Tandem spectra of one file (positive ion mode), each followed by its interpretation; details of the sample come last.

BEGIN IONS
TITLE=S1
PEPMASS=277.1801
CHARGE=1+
107.0856 999 C8H11+
113.0598 868 C6H9O2+
119.0857 543 C9H11+
123.0805 563
139.0390 649 C7H7O3+
140.0424 464
159.1170 364 C12H15+
221.1538 467 C14H21O2+ loss of C3H4O
245.1538 802 C16H21O2+ loss of CH4O
277.1801 702 C17H25O3+ precursor
END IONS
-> Ion formula C17H25O3+; adduct and structure open. (p = 0.99). It comes off at 9.7 min.

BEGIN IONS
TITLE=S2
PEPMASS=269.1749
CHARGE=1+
109.1013 183 C8H13+
135.0806 121 C9H11O+
137.0962 91
139.0755 126 C8H11O2+
149.1327 124 C11H17+
151.1483 112 C11H19+
167.1432 84 C11H19O+
193.1589 86 C13H21O+ loss of C2H4O3
195.1382 999 C12H19O2+ loss of C3H6O2
269.1748 151 C15H25O4+ precursor
END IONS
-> Likely formula C15H24O4 ([M+H]+, ion C15H25O4+). (p = 0.91). It comes off at 9.7 min.

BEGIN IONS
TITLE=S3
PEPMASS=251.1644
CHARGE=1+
119.0858 327 C9H11+
121.1013 461
123.0805 999
135.0805 423 C9H11O+
145.1012 348 C11H13+
159.1171 389 C12H15+ loss of C3H8O3
173.1327 573 C13H17+ loss of C2H6O3
191.1431 805 C13H19O+ loss of C2H4O2
219.1383 993 C14H19O2+ loss of CH4O
251.1640 511 C15H23O3+ precursor
END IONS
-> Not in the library, but it fragments like Methyl jasmonate (CCC=CCC1C(=O)CCC1CC(=O)OC) offset by +26.0157 = +C2H2. Likely C15H22O3, observed as [M+H]+. The formula is firmer than the structure. It comes off at 9.7 min.

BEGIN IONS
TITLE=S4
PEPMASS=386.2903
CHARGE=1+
95.0856 403 C7H11+
99.0442 999 C5H7O2+
101.0598 613 C5H9O2+
109.1013 495 C8H13+
119.0857 369 C9H11+
129.0548 365 C6H9O3+
131.0704 745 C6H11O3+
149.1327 387 C11H17+
189.1640 371 C14H21+
333.2426 346 C21H33O3+ loss of 2 H2O + NH3
END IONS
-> Ion formula C21H40NO5+; adduct and structure open. (p = 0.99). It comes off at 9.7 min.

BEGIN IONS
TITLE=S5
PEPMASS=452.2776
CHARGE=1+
93.0700 251 C7H9+
95.0857 273 C7H11+
97.0649 255 C6H9O+
101.0599 213 C5H9O2+
107.0856 225 C8H11+
109.1014 245 C8H13+
121.1013 273
123.0806 630
139.0757 213 C8H11O2+
311.2585 999 C19H35O3+
END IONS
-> Fragments are those of a lysophosphatidylethanolamine. Mass fits LPE 16:1, C21H42NO7P, as [M+H]+. Double-bond position and branching are not determined. It comes off at 9.7 min.

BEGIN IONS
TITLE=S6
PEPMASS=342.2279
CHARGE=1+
97.0649 113 C6H9O+
111.0805 157 C7H11O+
113.0598 183 C6H9O2+
129.0911 131 C7H13O2+
139.0755 999 C8H11O2+
157.0862 184 C8H13O3+
179.1068 299 C11H15O2+
289.1803 129 C18H25O3+ loss of 2 H2O + NH3
307.1909 157 C18H27O4+ loss of H2O + NH3
325.2012 165 C18H29O5+ loss of NH3
END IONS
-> Likely formula C18H28O5 ([M+NH4]+, ion C18H32NO5+). (p = 0.99). It comes off at 9.7 min.

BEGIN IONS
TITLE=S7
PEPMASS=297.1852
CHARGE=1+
95.0856 213 C7H11+
105.0700 318 C8H9+
129.0699 218 C10H9+
131.0856 241 C10H11+
145.1013 246 C11H13+
169.1013 220 C13H13+
181.1012 221 C14H13+
195.1169 226 C15H15+
251.1797 793 C19H23+ loss of CH2O2
297.1849 999 C20H25O2+ precursor
END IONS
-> Ion formula C20H25O2+; adduct and structure open. (p = 0.99). It comes off at 9.7 min.

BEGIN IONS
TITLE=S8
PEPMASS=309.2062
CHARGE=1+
95.0856 128 C7H11+
119.0856 143 C9H11+
121.1012 155
123.0805 199
143.0857 163 C11H11+
157.1013 239 C12H13+
199.1482 712 C15H19+
217.1589 148 C15H21O+ loss of C3H8O3
245.1538 999 C16H21O2+ loss of C2H8O2
277.1799 167 C17H25O3+ loss of CH4O
END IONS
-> Ion formula C18H29O4+; adduct and structure open. (p = 1.00). It comes off at 9.7 min.

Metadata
Sample origin: Pseudo-nitzschia cuspidata
Acquired on: Q Exactive
Treatment: jasmonic acid
Method: Q Exactive
Study: 220420 PcuspJA EnvMetabOrbi
